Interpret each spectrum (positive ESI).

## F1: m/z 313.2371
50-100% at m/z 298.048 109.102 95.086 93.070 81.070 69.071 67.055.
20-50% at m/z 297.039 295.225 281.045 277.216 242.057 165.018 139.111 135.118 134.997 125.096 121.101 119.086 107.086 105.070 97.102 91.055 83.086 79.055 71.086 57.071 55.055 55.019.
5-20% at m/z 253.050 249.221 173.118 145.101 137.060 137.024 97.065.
The ion is C18H33O4+. Estimated probability 1.00. Energy setting: 27.5.
Peak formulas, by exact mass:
- 55.019 = C3H3O+
- 55.055 = C4H7+
- 57.071 = C4H9+
- 67.055 = C5H7+
- 69.071 = C5H9+
- 71.086 = C5H11+
- 79.055 = C6H7+
- 81.070 = C6H9+
- 83.086 = C6H11+
- 91.055 = C7H7+
- 93.070 = C7H9+
- 95.086 = C7H11+
- 97.065 = C6H9O+
- 97.102 = C7H13+
- 105.070 = C8H9+
- 107.086 = C8H11+
- 109.102 = C8H13+
- 119.086 = C9H11+
- 121.101 = C9H13+
- 125.096 = C8H13O+
- 137.060 = C8H9O2+
- 139.111 = C9H15O+
- 145.101 = C11H13+
- 173.118 = C9H17O3+
- 249.221 = C17H29O+
- 277.216 = C18H29O2+

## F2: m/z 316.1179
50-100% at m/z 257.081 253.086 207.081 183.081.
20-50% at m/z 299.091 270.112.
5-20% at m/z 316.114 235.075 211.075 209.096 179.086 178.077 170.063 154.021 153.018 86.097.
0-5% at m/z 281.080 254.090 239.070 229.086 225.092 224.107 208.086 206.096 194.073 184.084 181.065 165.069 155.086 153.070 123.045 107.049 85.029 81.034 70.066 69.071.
The ion is C17H18NO5+. Estimated probability 1.00. Energy setting: 27.5.
Peak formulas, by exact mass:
- 86.097 = C5H12N+
- 153.018 = C7H5O4+
- 165.069 = C13H9+
- 179.086 = C14H11+
- 183.081 = C13H11O+
- 207.081 = C15H11O+
- 209.096 = C15H13O+
- 211.075 = C14H11O2+
- 229.086 = C14H13O3+
- 235.075 = C16H11O2+
- 253.086 = C16H13O3+
- 257.081 = C15H13O4+
- 270.112 = C16H16NO3+
- 299.091 = C17H15O5+

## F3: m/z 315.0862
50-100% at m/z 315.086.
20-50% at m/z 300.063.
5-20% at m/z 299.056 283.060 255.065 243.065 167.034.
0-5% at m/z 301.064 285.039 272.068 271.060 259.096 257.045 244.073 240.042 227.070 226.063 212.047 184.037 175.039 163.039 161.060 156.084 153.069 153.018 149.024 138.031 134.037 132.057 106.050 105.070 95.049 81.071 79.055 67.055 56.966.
C17H14O6, [M+H]+: Odoratin or an isomer (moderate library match). COc1ccc(-c2coc3cc(O)c(OC)cc3c2=O)cc1O. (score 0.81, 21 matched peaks). Energy setting: 27.5.
Peak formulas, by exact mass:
- 134.037 = C8H6O2+•
- 163.039 = C9H7O3+
- 167.034 = C8H7O4+
- 175.039 = C10H7O3+
- 184.037 = C8H8O5+•
- 227.070 = C14H11O3+
- 243.065 = C14H11O4+
- 255.065 = C15H11O4+
- 257.045 = C14H9O5+
- 259.096 = C15H15O4+
- 271.060 = C15H11O5+
- 283.060 = C16H11O5+
- 285.039 = C15H9O6+
- 299.056 = C16H11O6+
- 300.063 = C16H12O6+•
- 315.086 = precursor

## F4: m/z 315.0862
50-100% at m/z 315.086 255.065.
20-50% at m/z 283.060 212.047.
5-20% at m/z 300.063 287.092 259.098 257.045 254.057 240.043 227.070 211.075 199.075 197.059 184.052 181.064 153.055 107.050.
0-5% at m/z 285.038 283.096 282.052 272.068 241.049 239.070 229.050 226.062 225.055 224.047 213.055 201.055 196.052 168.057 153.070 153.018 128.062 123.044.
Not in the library, but it fragments like 3,4,6-trimethoxyphenanthrene-2,7-diol (COc1cc2c(ccc3cc(O)c(OC)c(OC)c32)cc1O) offset by +13.9793 = +O -H2. Formula C17H14O6, [M+H]+. Treat the relationship as a lead only. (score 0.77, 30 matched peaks). Energy setting: 27.5.
Peak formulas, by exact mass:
- 153.070 = C12H9+
- 181.064 = C13H9O+
- 197.059 = C13H9O2+
- 199.075 = C13H11O2+
- 211.075 = C14H11O2+
- 212.047 = C13H8O3+•
- 213.055 = C13H9O3+
- 225.055 = C14H9O3+
- 227.070 = C14H11O3+
- 229.050 = C13H9O4+
- 239.070 = C15H11O3+
- 240.043 = C14H8O4+•
- 241.049 = C14H9O4+
- 254.057 = C15H10O4+•
- 255.065 = C15H11O4+
- 257.045 = C14H9O5+
- 283.060 = C16H11O5+
- 287.092 = C16H15O5+
- 300.063 = C16H12O6+•
- 315.086 = precursor

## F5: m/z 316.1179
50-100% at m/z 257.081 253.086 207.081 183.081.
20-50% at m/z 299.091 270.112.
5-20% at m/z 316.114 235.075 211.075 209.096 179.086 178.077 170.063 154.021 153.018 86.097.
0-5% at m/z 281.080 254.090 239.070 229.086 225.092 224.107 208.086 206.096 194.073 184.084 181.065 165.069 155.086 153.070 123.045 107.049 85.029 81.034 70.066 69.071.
The ion is C17H18NO5+. Likely class: Carboxylic acids and derivatives. Estimated probability 1.00. Energy setting: 27.5.
Peak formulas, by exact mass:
- 86.097 = C5H12N+
- 153.018 = C7H5O4+
- 165.069 = C13H9+
- 179.086 = C14H11+
- 183.081 = C13H11O+
- 207.081 = C15H11O+
- 209.096 = C15H13O+
- 211.075 = C14H11O2+
- 229.086 = C14H13O3+
- 235.075 = C16H11O2+
- 253.086 = C16H13O3+
- 257.081 = C15H13O4+
- 270.112 = C16H16NO3+
- 299.091 = C17H15O5+

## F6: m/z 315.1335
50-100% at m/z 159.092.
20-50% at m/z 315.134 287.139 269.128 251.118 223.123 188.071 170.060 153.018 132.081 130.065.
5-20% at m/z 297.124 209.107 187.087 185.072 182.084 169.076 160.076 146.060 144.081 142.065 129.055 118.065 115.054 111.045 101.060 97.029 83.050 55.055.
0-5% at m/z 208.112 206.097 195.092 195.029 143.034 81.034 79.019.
The ion is C17H19N2O4+. Estimated probability 0.98. Energy setting: 27.5.
Peak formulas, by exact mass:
- 55.055 = C4H7+
- 81.034 = C5H5O+
- 83.050 = C5H7O+
- 97.029 = C5H5O2+
- 101.060 = C5H9O2+
- 111.045 = C6H7O2+
- 115.054 = C9H7+
- 118.065 = C8H8N+
- 129.055 = C6H9O3+
- 130.065 = C9H8N+
- 132.081 = C9H10N+
- 142.065 = C10H8N+
- 144.081 = C10H10N+
- 146.060 = C9H8NO+
- 153.018 = C7H5O4+
- 159.092 = C10H11N2+
- 160.076 = C10H10NO+
- 169.076 = C11H9N2+
- 170.060 = C11H8NO+
- 182.084 = C12H10N2+•
- 185.072 = C11H9N2O+
- 187.087 = C11H11N2O+
- 188.071 = C11H10NO2+
- 195.092 = C13H11N2+
- 208.112 = C15H14N+
- 209.107 = C14H13N2+
- 223.123 = C15H15N2+
- 251.118 = C16H15N2O+
- 269.128 = C16H17N2O2+
- 287.139 = C16H19N2O3+
- 297.124 = C17H17N2O3+
- 315.134 = precursor

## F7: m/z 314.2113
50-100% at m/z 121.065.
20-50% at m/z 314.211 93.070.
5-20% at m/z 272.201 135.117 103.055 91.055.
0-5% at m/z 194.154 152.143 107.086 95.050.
The ion is C20H28NO2+. Estimated probability 0.98. Energy setting: 27.5.
Peak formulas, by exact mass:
- 91.055 = C7H7+
- 93.070 = C7H9+
- 95.050 = C6H7O+
- 103.055 = C8H7+
- 121.065 = C8H9O+
- 135.117 = C10H15+
- 272.201 = C18H26NO+
- 314.211 = precursor

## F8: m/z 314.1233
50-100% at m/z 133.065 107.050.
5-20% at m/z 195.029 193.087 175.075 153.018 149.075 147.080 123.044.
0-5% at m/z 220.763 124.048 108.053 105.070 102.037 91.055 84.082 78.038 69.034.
Likely formula C14H16O7 ([M+NH4]+, ion C14H20NO7+). Estimated probability 0.92. Energy setting: 27.5.
Peak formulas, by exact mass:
- 105.070 = C8H9+
- 107.050 = C7H7O+
- 123.044 = C7H7O2+
- 133.065 = C9H9O+
- 147.080 = C10H11O+
- 153.018 = C7H5O4+
- 175.075 = C11H11O2+
- 193.087 = C11H13O3+
- 195.029 = C9H7O5+
Candidates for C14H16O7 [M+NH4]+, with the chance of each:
- O=C(O)CC(=O)OC(CCc1ccc(O)cc1)CC(=O)O (in silico) (0.21)
- other (0.79)

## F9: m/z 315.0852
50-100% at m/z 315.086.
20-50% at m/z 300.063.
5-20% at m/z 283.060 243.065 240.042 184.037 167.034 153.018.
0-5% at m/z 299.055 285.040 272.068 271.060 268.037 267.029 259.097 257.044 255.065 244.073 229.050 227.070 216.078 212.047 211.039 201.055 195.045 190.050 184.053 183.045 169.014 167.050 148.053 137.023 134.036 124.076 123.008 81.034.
[M+H]+, C17H14O6, COc1ccc(-c2coc3cc(O)c(OC)cc3c2=O)cc1O, Odoratin [level 2]. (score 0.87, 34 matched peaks). Energy setting: 27.5.
Peak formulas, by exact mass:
- 167.034 = C8H7O4+
- 169.014 = C7H5O5+
- 183.045 = C12H7O2+
- 184.037 = C8H8O5+•
- 195.045 = C13H7O2+
- 201.055 = C12H9O3+
- 211.039 = C13H7O3+
- 227.070 = C14H11O3+
- 229.050 = C13H9O4+
- 240.042 = C14H8O4+•
- 243.065 = C14H11O4+
- 255.065 = C15H11O4+
- 257.044 = C14H9O5+
- 259.097 = C15H15O4+
- 271.060 = C15H11O5+
- 283.060 = C16H11O5+
- 285.040 = C15H9O6+
- 299.055 = C16H11O6+
- 300.063 = C16H12O6+•
- 315.086 = precursor

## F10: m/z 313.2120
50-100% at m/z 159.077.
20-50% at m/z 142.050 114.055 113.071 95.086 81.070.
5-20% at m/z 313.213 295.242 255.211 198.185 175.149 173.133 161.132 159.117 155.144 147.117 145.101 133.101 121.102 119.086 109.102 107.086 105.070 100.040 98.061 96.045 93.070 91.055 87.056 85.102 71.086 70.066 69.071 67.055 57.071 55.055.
The ion is C16H29N2O4+. Estimated probability 0.99. Energy setting: 27.5.
Peak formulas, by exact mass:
- 55.055 = C4H7+
- 57.071 = C4H9+
- 67.055 = C5H7+
- 69.071 = C5H9+
- 70.066 = C4H8N+
- 71.086 = C5H11+
- 81.070 = C6H9+
- 85.102 = C6H13+
- 87.056 = C3H7N2O+
- 91.055 = C7H7+
- 93.070 = C7H9+
- 95.086 = C7H11+
- 96.045 = C5H6NO+
- 98.061 = C5H8NO+
- 100.040 = C4H6NO2+
- 105.070 = C8H9+
- 107.086 = C8H11+
- 109.102 = C8H13+
- 113.071 = C5H9N2O+
- 114.055 = C5H8NO2+
- 119.086 = C9H11+
- 121.102 = C9H13+
- 133.101 = C10H13+
- 142.050 = C6H8NO3+
- 145.101 = C11H13+
- 147.117 = C11H15+
- 155.144 = C10H19O+
- 159.077 = C6H11N2O3+
- 159.117 = C12H15+
- 161.132 = C12H17+
- 173.133 = C13H17+
- 175.149 = C13H19+
- 198.185 = C12H24NO+
- 313.213 = precursor

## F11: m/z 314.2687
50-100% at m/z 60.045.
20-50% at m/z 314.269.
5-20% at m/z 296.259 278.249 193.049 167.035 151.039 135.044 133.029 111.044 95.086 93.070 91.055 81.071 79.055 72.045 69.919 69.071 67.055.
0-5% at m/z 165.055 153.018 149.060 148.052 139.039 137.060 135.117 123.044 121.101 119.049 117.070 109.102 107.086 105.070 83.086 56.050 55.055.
The ion is C18H36NO3+. Estimated probability 1.00. Energy setting: 27.5.
Peak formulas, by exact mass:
- 55.055 = C4H7+
- 60.045 = C2H6NO+
- 67.055 = C5H7+
- 69.071 = C5H9+
- 72.045 = C3H6NO+
- 79.055 = C6H7+
- 81.071 = C6H9+
- 91.055 = C7H7+
- 93.070 = C7H9+
- 95.086 = C7H11+
- 105.070 = C8H9+
- 111.044 = C6H7O2+
- 278.249 = C18H32NO+
- 296.259 = C18H34NO2+
- 314.269 = precursor
Candidates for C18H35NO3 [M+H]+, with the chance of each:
- 12-[5-hydroxy-6-(hydroxymethyl)piperidin-2-yl]dodecan-2-one, CC(=O)CCCCCCCCCCC1CCC(O)C(CO)N1 (0.06)
- Prosopinine, CCC(=O)CCCCCCCCCC1CCC(O)C(CO)N1 (0.05)
- 12-[5-hydroxy-6-(hydroxymethyl)piperidin-2-yl]dodecan-6-one, CCCCCC(=O)CCCCCCC1CCC(O)C(CO)N1 (0.04)
- other (0.85)

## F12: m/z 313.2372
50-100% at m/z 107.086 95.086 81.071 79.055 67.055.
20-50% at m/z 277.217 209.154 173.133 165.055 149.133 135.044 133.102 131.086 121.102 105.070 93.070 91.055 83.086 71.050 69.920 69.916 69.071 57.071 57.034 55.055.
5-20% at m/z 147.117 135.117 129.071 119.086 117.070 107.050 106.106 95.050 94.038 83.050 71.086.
The ion is C18H33O4+. Estimated probability 1.00. Energy setting: 27.5.
Peak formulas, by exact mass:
- 55.055 = C4H7+
- 57.034 = C3H5O+
- 57.071 = C4H9+
- 67.055 = C5H7+
- 69.071 = C5H9+
- 71.050 = C4H7O+
- 71.086 = C5H11+
- 79.055 = C6H7+
- 81.071 = C6H9+
- 83.050 = C5H7O+
- 83.086 = C6H11+
- 91.055 = C7H7+
- 93.070 = C7H9+
- 95.050 = C6H7O+
- 95.086 = C7H11+
- 105.070 = C8H9+
- 107.050 = C7H7O+
- 107.086 = C8H11+
- 117.070 = C9H9+
- 119.086 = C9H11+
- 121.102 = C9H13+
- 129.071 = C10H9+
- 131.086 = C10H11+
- 133.102 = C10H13+
- 135.044 = C8H7O2+
- 135.117 = C10H15+
- 147.117 = C11H15+
- 149.133 = C11H17+
- 209.154 = C13H21O2+
- 277.217 = C18H29O2+

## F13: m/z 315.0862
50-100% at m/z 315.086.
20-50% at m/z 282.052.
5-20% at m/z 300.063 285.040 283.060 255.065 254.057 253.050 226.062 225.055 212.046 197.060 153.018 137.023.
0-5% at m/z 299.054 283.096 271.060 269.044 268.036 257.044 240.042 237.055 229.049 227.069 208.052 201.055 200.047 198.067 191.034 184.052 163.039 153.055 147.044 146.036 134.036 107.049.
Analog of Dichotomitin (COc1cc(-c2coc3cc4c(c(O)c3c2=O)OCO4)cc(O)c1OC); mass difference -43.9898, -CO2. So [M+H]+ of C17H14O6. The formula is firmer than the structure. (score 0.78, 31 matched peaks). Energy setting: 27.5.
Peak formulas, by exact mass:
- 137.023 = C7H5O3+
- 147.044 = C9H7O2+
- 184.052 = C12H8O2+•
- 191.034 = C10H7O4+
- 197.060 = C13H9O2+
- 198.067 = C13H10O2+•
- 201.055 = C12H9O3+
- 212.046 = C13H8O3+•
- 225.055 = C14H9O3+
- 226.062 = C14H10O3+•
- 229.049 = C13H9O4+
- 237.055 = C15H9O3+
- 240.042 = C14H8O4+•
- 253.050 = C15H9O4+
- 254.057 = C15H10O4+•
- 255.065 = C15H11O4+
- 257.044 = C14H9O5+
- 269.044 = C15H9O5+
- 271.060 = C15H11O5+
- 282.052 = C16H10O5+•
- 283.060 = C16H11O5+
- 285.040 = C15H9O6+
- 299.054 = C16H11O6+
- 300.063 = C16H12O6+•
- 315.086 = precursor

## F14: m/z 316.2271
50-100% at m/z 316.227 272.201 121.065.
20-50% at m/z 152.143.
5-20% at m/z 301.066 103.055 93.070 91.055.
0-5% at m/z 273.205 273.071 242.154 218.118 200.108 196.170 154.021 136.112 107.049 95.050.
The ion is C20H30NO2+. Estimated probability 0.98. Energy setting: 27.5.
Peak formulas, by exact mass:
- 91.055 = C7H7+
- 93.070 = C7H9+
- 103.055 = C8H7+
- 121.065 = C8H9O+
- 152.143 = C10H18N+
- 272.201 = C18H26NO+
- 316.227 = precursor

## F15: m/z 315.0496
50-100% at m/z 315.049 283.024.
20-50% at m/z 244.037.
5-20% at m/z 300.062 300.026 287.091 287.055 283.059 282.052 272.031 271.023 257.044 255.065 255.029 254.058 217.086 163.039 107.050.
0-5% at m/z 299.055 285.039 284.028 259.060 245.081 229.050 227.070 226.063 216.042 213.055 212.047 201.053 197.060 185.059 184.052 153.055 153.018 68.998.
Likely formula C16H10O7 ([M+H]+, ion C16H11O7+). Estimated probability 0.90. Energy setting: 27.5.
Peak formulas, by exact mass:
- 68.998 = C3HO2+
- 153.018 = C7H5O4+
- 163.039 = C9H7O3+
- 185.059 = C12H9O2+
- 197.060 = C13H9O2+
- 213.055 = C13H9O3+
- 227.070 = C14H11O3+
- 229.050 = C13H9O4+
- 244.037 = C13H8O5+•
- 254.058 = C15H10O4+•
- 257.044 = C14H9O5+
- 259.060 = C14H11O5+
- 272.031 = C14H8O6+•
- 285.039 = C15H9O6+
- 287.055 = C15H11O6+
- 300.026 = C15H8O7+•
- 315.049 = precursor

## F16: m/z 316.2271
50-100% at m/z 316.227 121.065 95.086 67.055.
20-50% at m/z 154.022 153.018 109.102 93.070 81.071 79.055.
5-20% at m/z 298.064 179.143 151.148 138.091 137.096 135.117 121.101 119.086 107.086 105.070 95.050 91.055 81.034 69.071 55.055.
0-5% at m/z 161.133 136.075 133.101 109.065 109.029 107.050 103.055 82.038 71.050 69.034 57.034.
Likely formula C20H29NO2 ([M+H]+, ion C20H30NO2+). Estimated probability 0.94. Energy setting: 27.5.
Peak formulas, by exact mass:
- 55.055 = C4H7+
- 57.034 = C3H5O+
- 67.055 = C5H7+
- 69.034 = C4H5O+
- 69.071 = C5H9+
- 71.050 = C4H7O+
- 79.055 = C6H7+
- 81.034 = C5H5O+
- 81.071 = C6H9+
- 91.055 = C7H7+
- 93.070 = C7H9+
- 95.050 = C6H7O+
- 95.086 = C7H11+
- 103.055 = C8H7+
- 105.070 = C8H9+
- 107.050 = C7H7O+
- 107.086 = C8H11+
- 109.029 = C6H5O2+
- 109.065 = C7H9O+
- 109.102 = C8H13+
- 119.086 = C9H11+
- 121.065 = C8H9O+
- 121.101 = C9H13+
- 133.101 = C10H13+
- 135.117 = C10H15+
- 136.075 = C8H10NO+
- 137.096 = C9H13O+
- 138.091 = C8H12NO+
- 151.148 = C11H19+
- 161.133 = C12H17+
- 179.143 = C12H19O+
- 316.227 = precursor

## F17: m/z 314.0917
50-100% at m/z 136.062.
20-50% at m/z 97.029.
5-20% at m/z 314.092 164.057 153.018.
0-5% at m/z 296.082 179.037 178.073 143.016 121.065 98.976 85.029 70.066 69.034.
Formula C11H15N5O4S, ion [M+H]+. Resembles 5'-Deoxy-5'-(methylsulfinyl)adenosine (CS(=O)CC1OC(n2cnc3c(N)ncnc32)C(O)C1O) but not peak for peak; possibly an isomer. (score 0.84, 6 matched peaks). Energy setting: 27.5.
Peak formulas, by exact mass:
- 69.034 = C4H5O+
- 70.066 = C4H8N+
- 97.029 = C5H5O2+
- 136.062 = C5H6N5+
- 143.016 = C6H7O2S+
- 164.057 = C6H6N5O+
- 178.073 = C7H8N5O+
- 314.092 = precursor

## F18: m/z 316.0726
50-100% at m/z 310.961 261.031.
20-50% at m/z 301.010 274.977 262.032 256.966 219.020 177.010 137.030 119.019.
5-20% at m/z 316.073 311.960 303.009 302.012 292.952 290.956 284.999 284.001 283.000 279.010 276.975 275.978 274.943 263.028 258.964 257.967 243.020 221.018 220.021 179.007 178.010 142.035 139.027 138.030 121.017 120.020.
Unassigned. Energy setting: 27.5.

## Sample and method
Source given for the study: Indigofera bungeana
Acquired on: Q Exactive
Dataset: Reference metabolome of Indigofera bungeana, several tissues, redundant spectra removed
